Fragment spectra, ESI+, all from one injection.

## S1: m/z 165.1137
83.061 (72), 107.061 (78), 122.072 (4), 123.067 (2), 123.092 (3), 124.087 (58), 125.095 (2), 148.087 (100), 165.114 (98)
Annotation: Composition C8H13N4+; not identified further. (p = 1.00). Retention 566 s.
Peaks: m/z 83.061 C4H7N2+; m/z 107.061 C6H7N2+; m/z 122.072 C6H8N3+; m/z 124.087 C6H10N3+; m/z 148.087 C8H10N3+; m/z 165.114 precursor

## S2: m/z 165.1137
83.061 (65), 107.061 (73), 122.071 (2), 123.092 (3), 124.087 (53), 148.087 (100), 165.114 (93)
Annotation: Composition C8H13N4+; not identified further. (p = 1.00). Retention 546 s.
Peaks: m/z 83.061 C4H7N2+; m/z 107.061 C6H7N2+; m/z 124.087 C6H10N3+; m/z 148.087 C8H10N3+; m/z 165.114 precursor

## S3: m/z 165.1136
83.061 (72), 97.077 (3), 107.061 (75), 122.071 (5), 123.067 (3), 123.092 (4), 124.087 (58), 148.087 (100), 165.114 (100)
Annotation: Composition C8H13N4+; not identified further. (p = 1.00). Retention 577 s.
Peaks: m/z 83.061 C4H7N2+; m/z 107.061 C6H7N2+; m/z 122.071 C6H8N3+; m/z 123.092 C7H11N2+; m/z 124.087 C6H10N3+; m/z 148.087 C8H10N3+; m/z 165.114 precursor

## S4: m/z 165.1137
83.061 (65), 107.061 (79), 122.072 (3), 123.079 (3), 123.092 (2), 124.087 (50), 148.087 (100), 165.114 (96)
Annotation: Composition C8H13N4+; not identified further. (p = 1.00). Retention 551 s.
Peaks: m/z 83.061 C4H7N2+; m/z 107.061 C6H7N2+; m/z 124.087 C6H10N3+; m/z 148.087 C8H10N3+; m/z 165.114 precursor

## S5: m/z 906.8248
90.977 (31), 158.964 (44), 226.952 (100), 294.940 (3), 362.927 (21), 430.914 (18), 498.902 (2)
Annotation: No confident match or formula. Retention 36 s.

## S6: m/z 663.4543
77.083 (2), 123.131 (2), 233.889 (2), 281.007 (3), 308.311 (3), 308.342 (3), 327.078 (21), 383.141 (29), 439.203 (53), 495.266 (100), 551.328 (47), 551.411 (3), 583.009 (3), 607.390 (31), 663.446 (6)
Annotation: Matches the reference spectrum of Tris(2,4-di-tert-butylphenyl)phosphate. Formula C42H63O4P, ion [M+H]+, structure CC(C)(C)c1ccc(OP(=O)(Oc2ccc(C(C)(C)C)cc2C(C)(C)C)Oc2ccc(C(C)(C)C)cc2C(C)(C)C)c(C(C)(C)C)c1. (Organic phosphoric acids and derivatives). Retention 596 s.
Peaks: m/z 383.141 C22H24O4P+; m/z 439.203 C26H32O4P+; m/z 495.266 C30H40O4P+; m/z 551.328 C34H48O4P+; m/z 607.390 C38H56O4P+

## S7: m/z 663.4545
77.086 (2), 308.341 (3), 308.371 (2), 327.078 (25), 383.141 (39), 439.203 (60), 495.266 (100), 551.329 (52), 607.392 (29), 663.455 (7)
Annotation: Tris(2,4-di-tert-butylphenyl)phosphate, C42H63O4P, [M+H]+, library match (level 2). SMILES CC(C)(C)c1ccc(OP(=O)(Oc2ccc(C(C)(C)C)cc2C(C)(C)C)Oc2ccc(C(C)(C)C)cc2C(C)(C)C)c(C(C)(C)C)c1. Compound class: Organic acids and derivatives > Organic phosphoric acids and derivatives. Retention 601 s.
Peaks: m/z 383.141 C22H24O4P+; m/z 439.203 C26H32O4P+; m/z 495.266 C30H40O4P+; m/z 551.329 C34H48O4P+; m/z 607.392 C38H56O4P+; m/z 663.455 precursor

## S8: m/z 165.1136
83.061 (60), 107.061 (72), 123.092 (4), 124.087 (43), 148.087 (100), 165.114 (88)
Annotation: Composition C8H13N4+; not identified further. (p = 1.00). Retention 541 s.
Peaks: m/z 83.061 C4H7N2+; m/z 107.061 C6H7N2+; m/z 124.087 C6H10N3+; m/z 148.087 C8H10N3+; m/z 165.114 precursor

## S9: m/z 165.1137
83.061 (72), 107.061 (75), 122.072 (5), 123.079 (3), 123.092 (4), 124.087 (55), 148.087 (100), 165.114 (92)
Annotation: Composition C8H13N4+; not identified further. (p = 1.00). Retention 556 s.
Peaks: m/z 83.061 C4H7N2+; m/z 107.061 C6H7N2+; m/z 122.072 C6H8N3+; m/z 123.092 C7H11N2+; m/z 124.087 C6H10N3+; m/z 148.087 C8H10N3+; m/z 165.114 precursor

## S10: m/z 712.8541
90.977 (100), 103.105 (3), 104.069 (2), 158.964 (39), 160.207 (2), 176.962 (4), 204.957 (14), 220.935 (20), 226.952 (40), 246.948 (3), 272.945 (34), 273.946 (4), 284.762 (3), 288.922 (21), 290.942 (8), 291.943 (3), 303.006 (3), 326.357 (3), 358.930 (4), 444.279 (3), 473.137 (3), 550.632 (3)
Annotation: Not annotated. Retention 33 s.

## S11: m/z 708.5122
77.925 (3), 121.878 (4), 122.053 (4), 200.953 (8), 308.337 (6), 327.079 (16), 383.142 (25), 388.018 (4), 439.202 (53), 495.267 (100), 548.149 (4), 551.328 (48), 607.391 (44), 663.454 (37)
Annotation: No confident match or formula. Retention 598 s.

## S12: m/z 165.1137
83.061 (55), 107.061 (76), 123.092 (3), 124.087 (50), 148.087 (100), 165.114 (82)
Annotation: Composition C8H13N4+; not identified further. (p = 1.00). Retention 536 s.
Peaks: m/z 83.061 C4H7N2+; m/z 107.061 C6H7N2+; m/z 124.087 C6H10N3+; m/z 148.087 C8H10N3+; m/z 165.114 precursor

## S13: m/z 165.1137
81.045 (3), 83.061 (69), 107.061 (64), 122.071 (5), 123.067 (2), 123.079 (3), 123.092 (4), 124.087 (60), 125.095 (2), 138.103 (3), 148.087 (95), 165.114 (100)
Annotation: Composition C8H13N4+; not identified further. (p = 1.00). Retention 587 s.
Peaks: m/z 83.061 C4H7N2+; m/z 107.061 C6H7N2+; m/z 122.071 C6H8N3+; m/z 124.087 C6H10N3+; m/z 148.087 C8H10N3+; m/z 165.114 precursor

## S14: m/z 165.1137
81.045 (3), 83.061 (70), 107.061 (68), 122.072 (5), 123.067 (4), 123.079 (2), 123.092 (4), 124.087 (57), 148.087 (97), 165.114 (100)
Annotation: Composition C8H13N4+; not identified further. (p = 1.00). Retention 582 s.
Peaks: m/z 83.061 C4H7N2+; m/z 107.061 C6H7N2+; m/z 122.072 C6H8N3+; m/z 124.087 C6H10N3+; m/z 148.087 C8H10N3+; m/z 165.114 precursor

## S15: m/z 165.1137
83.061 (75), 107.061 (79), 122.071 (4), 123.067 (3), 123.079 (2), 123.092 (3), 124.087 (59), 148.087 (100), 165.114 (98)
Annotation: Composition C8H13N4+; not identified further. (p = 1.00). Retention 572 s.
Peaks: m/z 83.061 C4H7N2+; m/z 107.061 C6H7N2+; m/z 122.071 C6H8N3+; m/z 124.087 C6H10N3+; m/z 148.087 C8H10N3+; m/z 165.114 precursor

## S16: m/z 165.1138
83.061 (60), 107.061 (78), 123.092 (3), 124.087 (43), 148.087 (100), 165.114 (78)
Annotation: Composition C8H13N4+; not identified further. (p = 1.00). Retention 530 s.
Peaks: m/z 83.061 C4H7N2+; m/z 107.061 C6H7N2+; m/z 124.087 C6H10N3+; m/z 148.087 C8H10N3+; m/z 165.114 precursor

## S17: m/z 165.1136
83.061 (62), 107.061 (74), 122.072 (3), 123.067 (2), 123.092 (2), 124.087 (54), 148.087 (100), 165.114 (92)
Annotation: Composition C8H13N4+; not identified further. (p = 1.00). Retention 561 s.
Peaks: m/z 83.061 C4H7N2+; m/z 107.061 C6H7N2+; m/z 124.087 C6H10N3+; m/z 148.087 C8H10N3+; m/z 165.114 precursor

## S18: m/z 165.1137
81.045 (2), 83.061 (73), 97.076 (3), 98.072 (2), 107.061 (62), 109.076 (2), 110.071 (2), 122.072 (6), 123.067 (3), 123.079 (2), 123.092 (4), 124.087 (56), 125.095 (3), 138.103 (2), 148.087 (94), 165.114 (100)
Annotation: Composition C8H13N4+; not identified further. (p = 1.00). Retention 592 s.
Peaks: m/z 83.061 C4H7N2+; m/z 107.061 C6H7N2+; m/z 122.072 C6H8N3+; m/z 123.092 C7H11N2+; m/z 124.087 C6H10N3+; m/z 148.087 C8H10N3+; m/z 165.114 precursor

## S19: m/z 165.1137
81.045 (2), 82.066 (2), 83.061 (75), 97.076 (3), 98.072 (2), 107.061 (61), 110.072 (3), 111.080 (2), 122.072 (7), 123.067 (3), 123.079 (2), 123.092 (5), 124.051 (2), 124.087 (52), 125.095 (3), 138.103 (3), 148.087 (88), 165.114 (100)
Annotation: Composition C8H13N4+; not identified further. (p = 1.00). Retention 597 s.
Peaks: m/z 83.061 C4H7N2+; m/z 107.061 C6H7N2+; m/z 122.072 C6H8N3+; m/z 123.092 C7H11N2+; m/z 124.087 C6H10N3+; m/z 148.087 C8H10N3+; m/z 165.114 precursor

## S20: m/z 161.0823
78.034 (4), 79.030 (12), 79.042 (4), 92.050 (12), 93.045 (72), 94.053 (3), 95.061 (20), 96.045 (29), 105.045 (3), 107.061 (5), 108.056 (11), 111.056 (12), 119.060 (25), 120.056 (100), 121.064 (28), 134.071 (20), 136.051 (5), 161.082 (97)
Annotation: Composition C8H9N4+; not identified further. (p = 1.00). Retention 12 s.
Peaks: m/z 79.030 C4H3N2+; m/z 92.050 C6H6N+; m/z 93.045 C5H5N2+; m/z 95.061 C5H7N2+; m/z 107.061 C6H7N2+; m/z 108.056 C5H6N3+; m/z 119.060 C7H7N2+; m/z 120.056 C6H6N3+; m/z 121.064 C6H7N3+•; m/z 134.071 C7H8N3+; m/z 161.082 precursor

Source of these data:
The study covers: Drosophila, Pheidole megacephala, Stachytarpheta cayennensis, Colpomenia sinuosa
Instrument: Q Exactive
Sample metadata: method: C18 reverse phase, positive mode, Q Exactive; latitude and longitude as deposited: 21.64 N, 158.06 W; extract: methanol-water (7:3)
Dataset: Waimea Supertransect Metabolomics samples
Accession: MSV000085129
